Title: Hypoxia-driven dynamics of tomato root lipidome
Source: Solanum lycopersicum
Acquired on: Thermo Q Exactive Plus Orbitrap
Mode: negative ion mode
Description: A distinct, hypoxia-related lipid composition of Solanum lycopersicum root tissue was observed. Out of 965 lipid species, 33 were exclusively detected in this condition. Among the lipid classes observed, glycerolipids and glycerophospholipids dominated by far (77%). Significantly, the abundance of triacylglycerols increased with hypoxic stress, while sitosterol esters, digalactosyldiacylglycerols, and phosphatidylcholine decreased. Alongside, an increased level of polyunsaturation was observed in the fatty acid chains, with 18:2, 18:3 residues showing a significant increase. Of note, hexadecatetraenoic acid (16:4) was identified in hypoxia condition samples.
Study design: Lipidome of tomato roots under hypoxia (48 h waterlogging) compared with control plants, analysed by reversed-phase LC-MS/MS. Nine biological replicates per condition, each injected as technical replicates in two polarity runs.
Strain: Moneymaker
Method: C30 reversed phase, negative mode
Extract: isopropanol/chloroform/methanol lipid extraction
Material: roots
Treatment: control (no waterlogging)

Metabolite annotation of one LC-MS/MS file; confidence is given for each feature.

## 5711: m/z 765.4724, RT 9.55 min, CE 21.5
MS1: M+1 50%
765.4713 ... 99.4% C42H70O10P- (precursor)
505.2580 ... 4.5% C24H42O9P-
487.2459 ... 3.8%
413.2098 ... 7.5% C21H34O6P-
277.2481 ... 4.3%
277.2174 ... 100.0% C18H29O2-
277.1864 ... 3.9%
239.8637 ... 2.3%
209.0716 ... 2.5%
198.7703 ... 2.1%
165.9788 ... 2.6%
163.0322 ... 7.4%
152.9943 ... 4.4%
85.0548 ... 6.1%
Call: Likely formula C42H71O10P ([M-H]-, ion C42H70O10P-). Likely class: Glycerophospholipids. (p = 0.98)

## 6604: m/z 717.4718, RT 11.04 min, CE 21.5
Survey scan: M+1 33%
717.4716 ... 100.0% C38H70O10P- (precursor)
491.4466 ... 2.5% C32H59O3-
481.2590 ... 2.9%
416.2087 ... 2.1%
310.1575 ... 2.4%
279.2329 ... 16.4% C18H31O2-
253.2174 ... 48.4% C16H29O2-
227.2015 ... 23.9% C14H27O2-
202.2216 ... 2.0%
163.0329 ... 4.1%
158.9739 ... 6.7%
152.9944 ... 5.4%
115.9193 ... 4.9%
69.9912 ... 5.7%
69.9870 ... 18.0%
Call: [M-H]- of PG 32:2, C38H71O10P (rule-based lipid annotation).

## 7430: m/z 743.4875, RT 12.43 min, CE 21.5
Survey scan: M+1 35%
743.4865 ... 47.3% C40H72O10P- (precursor)
538.3589 ... 2.9%
518.5920 ... 2.5%
507.2730 ... 100.0% C24H44O9P-
279.2335 ... 19.6% C18H31O2-
253.2178 ... 28.7% C16H29O2-
163.0326 ... 3.3%
158.9748 ... 3.4%
152.9947 ... 4.1%
132.9926 ... 2.1%
105.0208 ... 2.1%
102.9542 ... 2.2%
Call: [M-H]- of PG 16:1_18:2, C40H73O10P (rule-based lipid annotation).

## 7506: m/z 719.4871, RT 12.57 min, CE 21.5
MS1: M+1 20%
719.4869 ... 100.0% C38H72O10P- (precursor)
697.7710 ... 6.7%
613.9667 ... 5.5%
534.6685 ... 6.0%
391.2241 ... 6.7%
316.2536 ... 6.1%
307.2399 ... 6.1% C16H36O3P-
255.2323 ... 19.2% C16H31O2-
253.2170 ... 66.9% C16H29O2-
172.9828 ... 6.5%
94.9935 ... 6.4%
52.9624 ... 5.8%
Call: Likely formula C38H73O10P ([M-H]-, ion C38H72O10P-). Likely class: Glycerophospholipids. (p = 0.94)

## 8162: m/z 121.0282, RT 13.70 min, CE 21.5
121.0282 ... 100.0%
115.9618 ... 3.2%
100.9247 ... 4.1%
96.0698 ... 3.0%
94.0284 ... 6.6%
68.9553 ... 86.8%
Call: Unassigned.

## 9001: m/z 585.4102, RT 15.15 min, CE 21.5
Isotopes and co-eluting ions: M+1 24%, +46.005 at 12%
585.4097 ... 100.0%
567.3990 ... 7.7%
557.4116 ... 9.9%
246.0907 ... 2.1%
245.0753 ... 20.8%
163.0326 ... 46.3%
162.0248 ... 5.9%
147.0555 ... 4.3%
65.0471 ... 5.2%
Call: No annotation.

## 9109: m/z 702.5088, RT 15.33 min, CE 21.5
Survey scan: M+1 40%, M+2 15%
702.5096 ... 65.6% C38H73NO8P- (precursor)
657.0994 ... 3.5%
452.2784 ... 5.9% C21H43NO7P-
377.9074 ... 3.9%
269.2489 ... 50.3% C17H33O2-
267.2330 ... 100.0% C17H31O2-
255.2332 ... 38.0% C16H31O2-
253.2167 ... 22.8% C16H29O2-
242.9516 ... 3.7%
239.0237 ... 3.1%
155.1943 ... 3.7%
140.0107 ... 4.9%
70.9403 ... 18.6%
Call: Level 3: PE 33:1 | C38H74NO8P | [M-H]-. Sum composition; the individual chains are not resolved.

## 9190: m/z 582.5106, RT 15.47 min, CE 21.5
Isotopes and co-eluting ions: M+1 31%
536.5051 ... 100.0% C34H66NO3- (loss of CH2O2)
253.7996 ... 10.1%
214.8888 ... 9.3%
115.9194 ... 11.0%
106.9621 ... 9.4%
Call: The ion is C35H68NO5-. Likely class: Sphingolipids. (p = 1.00)

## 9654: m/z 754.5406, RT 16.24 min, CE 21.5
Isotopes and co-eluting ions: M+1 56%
754.5408 ... 75.3% C42H77NO8P- (precursor)
487.3517 ... 5.6%
404.2779 ... 4.7%
390.6790 ... 4.4%
297.2783 ... 23.1%
295.2647 ... 32.3% C19H35O2-
285.9293 ... 4.5%
279.2328 ... 100.0% C18H31O2-
277.2173 ... 82.6% C18H29O2-
239.1079 ... 5.4% C16H15O2-
140.0109 ... 6.9% C2H7NO4P-
70.9455 ... 11.2%
70.9412 ... 16.7%
Call: Fragments are those of a phosphatidylethanolamine. Mass fits PE 37:3, C42H78NO8P, as [M-H]-.

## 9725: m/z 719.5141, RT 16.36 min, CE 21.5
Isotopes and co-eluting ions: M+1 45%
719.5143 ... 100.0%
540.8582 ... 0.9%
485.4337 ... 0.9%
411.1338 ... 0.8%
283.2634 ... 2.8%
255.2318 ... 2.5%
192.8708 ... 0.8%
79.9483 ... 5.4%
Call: Not annotated.

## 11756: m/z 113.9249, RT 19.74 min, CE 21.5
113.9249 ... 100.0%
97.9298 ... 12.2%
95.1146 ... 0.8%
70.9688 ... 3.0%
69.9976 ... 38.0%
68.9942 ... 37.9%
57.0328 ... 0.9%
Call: No annotation.

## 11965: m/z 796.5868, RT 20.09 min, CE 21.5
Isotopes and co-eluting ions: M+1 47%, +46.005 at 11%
796.5858 ... 47.2% C45H83NO8P- (precursor)
536.3722 ... 7.4% C27H55NO7P-
339.3268 ... 30.6% C22H43O2-
277.2173 ... 100.0% C18H29O2-
158.9743 ... 6.0%
140.0103 ... 2.3%
Call: Likely formula C45H84NO8P ([M-H]-, ion C45H83NO8P-). Likely class: Glycerophospholipids. (p = 1.00)

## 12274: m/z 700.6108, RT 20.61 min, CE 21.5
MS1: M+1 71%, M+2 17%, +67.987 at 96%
655.6075 ... 2.1%
654.6050 ... 100.0% C40H80NO5- (loss of CH2O2)
355.3222 ... 2.6%
219.2530 ... 2.2%
Call: The ion is C41H82NO7-. Likely class: Sphingolipids. (p = 1.00)

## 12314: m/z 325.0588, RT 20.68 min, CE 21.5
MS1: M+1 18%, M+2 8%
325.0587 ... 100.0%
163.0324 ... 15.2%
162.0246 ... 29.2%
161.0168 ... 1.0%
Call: No annotation.

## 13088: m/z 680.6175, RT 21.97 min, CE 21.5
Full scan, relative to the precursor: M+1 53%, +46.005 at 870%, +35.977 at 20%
680.6199 ... 100.0% C42H82NO5- (precursor)
662.6074 ... 1.0% C42H80NO4- (loss of H2O)
438.3954 ... 2.8% C27H52NO3-
426.3947 ... 3.0% C26H52NO3-
383.3532 ... 8.6% C24H47O3-
382.3703 ... 1.0%
265.2165 ... 0.6% C17H29O2-
Call: The ion is C42H82NO5-. Likely class: Sphingolipids. (p = 0.98)

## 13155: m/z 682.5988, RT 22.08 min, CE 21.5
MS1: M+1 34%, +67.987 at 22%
636.5939 ... 100.0% C40H78NO4- (loss of CH2O2)
Call: The ion is C41H80NO6-. (p = 0.90)

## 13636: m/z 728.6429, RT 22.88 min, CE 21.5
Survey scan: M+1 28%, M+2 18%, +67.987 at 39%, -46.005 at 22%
682.6355 ... 100.0% C42H84NO5- (loss of CH2O2)
383.3522 ... 2.2%
61.9868 ... 7.8%
Call: The ion is C43H86NO7-. Likely class: Sphingolipids. (p = 0.97)

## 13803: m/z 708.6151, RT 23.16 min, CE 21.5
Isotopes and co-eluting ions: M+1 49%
662.6096 ... 100.0% C42H80NO4- (loss of CH2O2)
Call: The ion is C43H82NO6-. (p = 0.98)

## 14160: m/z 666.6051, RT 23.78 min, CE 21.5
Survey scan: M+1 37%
648.6227 ... 3.6%
634.6135 ... 5.1%
630.6218 ... 4.2%
620.5991 ... 100.0% C40H78NO3- (loss of CH2O2)
547.6987 ... 3.6%
422.3993 ... 27.9% C27H52NO2-
410.4002 ... 20.3% C26H52NO2-
367.3597 ... 16.4%
267.2330 ... 16.5% C17H31O2-
246.7773 ... 2.9%
156.8999 ... 3.1%
74.0732 ... 10.4%
74.0692 ... 4.3%
68.9570 ... 7.1%
Call: The ion is C41H80NO5-. Likely class: Sphingolipids. (p = 0.97)

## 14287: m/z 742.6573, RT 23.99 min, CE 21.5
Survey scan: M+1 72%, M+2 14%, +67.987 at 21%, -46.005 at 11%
696.6515 ... 100.0% C43H86NO5- (loss of CH2O2)
Call: The ion is C44H88NO7-. Likely class: Sphingolipids. (p = 0.99)

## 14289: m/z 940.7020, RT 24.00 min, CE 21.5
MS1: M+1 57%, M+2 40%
940.6929 ... 3.2% C53H99NO10P- (precursor)
880.6804 ... 100.0% C51H95NO8P- (loss of C2H4O2)
620.4616 ... 5.3%
395.3897 ... 22.1% C26H51O2-
277.2487 ... 2.1%
277.2172 ... 76.2% C18H29O2-
97.8565 ... 5.9%
71.0348 ... 6.1%
Call: Head-group and chain ions give phosphatidylcholine: PC 18:3_26:0, C52H98NO8P, [M+HCOO]-.

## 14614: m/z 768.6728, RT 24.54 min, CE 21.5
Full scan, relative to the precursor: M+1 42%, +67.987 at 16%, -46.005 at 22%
722.7999 ... 2.9%
722.6671 ... 100.0% C45H88NO5- (loss of CH2O2)
411.3834 ... 4.2% C26H51O3-
Call: The ion is C46H90NO7-. Likely class: Sphingolipids. (p = 1.00)

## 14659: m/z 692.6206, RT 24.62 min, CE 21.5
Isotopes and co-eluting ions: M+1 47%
646.6149 ... 100.0% C42H80NO3- (loss of CH2O2)
70.9657 ... 7.2%
70.9618 ... 3.3%
Call: The ion is C43H82NO5-. Likely class: Sphingolipids. (p = 0.99)

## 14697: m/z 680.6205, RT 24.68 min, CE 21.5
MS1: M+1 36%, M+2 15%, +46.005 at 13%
648.6295 ... 3.4%
634.6151 ... 100.0% C41H80NO3- (loss of CH2O2)
436.4155 ... 7.0% C28H54NO2-
424.4144 ... 6.8%
381.3751 ... 6.7%
378.3760 ... 2.3%
267.2331 ... 5.7% C17H31O2-
94.0986 ... 2.1%
Call: The ion is C42H82NO5-. (p = 0.99)

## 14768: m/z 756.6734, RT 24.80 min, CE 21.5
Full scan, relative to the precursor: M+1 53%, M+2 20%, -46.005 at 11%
710.6671 ... 100.0% C44H88NO5- (loss of CH2O2)
78.9653 ... 5.1%
Call: The ion is C45H90NO7-. Likely class: Sphingolipids. (p = 0.99)

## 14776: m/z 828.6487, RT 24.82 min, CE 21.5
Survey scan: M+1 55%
828.6495 ... 61.2% C47H91NO8P- (precursor)
564.4032 ... 4.5% C29H59NO7P-
367.3583 ... 28.6% C24H47O2-
281.2487 ... 100.0% C18H33O2-
281.2167 ... 2.5%
140.0107 ... 2.7%
92.0750 ... 3.0%
92.0694 ... 2.2%
Call: Fragments are those of a phosphatidylethanolamine. Mass fits PE 18:1_24:0, C47H92NO8P, as [M-H]-.

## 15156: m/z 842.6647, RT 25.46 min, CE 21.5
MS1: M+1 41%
842.6644 ... 65.3% C48H93NO8P- (precursor)
578.4222 ... 6.2%
381.3742 ... 30.9% C25H49O2-
281.2487 ... 100.0% C18H33O2-
281.2166 ... 2.3%
Call: Likely formula C48H94NO8P ([M-H]-, ion C48H93NO8P-). Likely class: Glycerophospholipids. (p = 0.98)

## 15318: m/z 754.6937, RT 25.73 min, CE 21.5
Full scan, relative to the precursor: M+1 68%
708.8183 ... 2.4%
708.6877 ... 100.0% C45H90NO4- (loss of CH2O2)
708.5583 ... 2.7%
450.4346 ... 3.2%
438.4312 ... 3.1%
395.3905 ... 3.3%
Call: The ion is C46H92NO6-. Likely class: Sphingolipids. (p = 1.00)

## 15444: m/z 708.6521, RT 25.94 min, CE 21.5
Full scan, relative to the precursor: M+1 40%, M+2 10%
662.7607 ... 3.9%
662.6463 ... 100.0% C43H84NO3- (loss of CH2O2)
216.2458 ... 2.1%
104.8593 ... 2.1%
85.0208 ... 2.1%
Call: The ion is C44H86NO5-. Likely class: Sphingolipids. (p = 0.94)

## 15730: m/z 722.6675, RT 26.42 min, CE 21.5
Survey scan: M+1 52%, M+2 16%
676.6617 ... 100.0% C44H86NO3- (loss of CH2O2)
70.9274 ... 2.9%
Call: The ion is C45H88NO5-. Likely class: Sphingolipids. (p = 0.99)
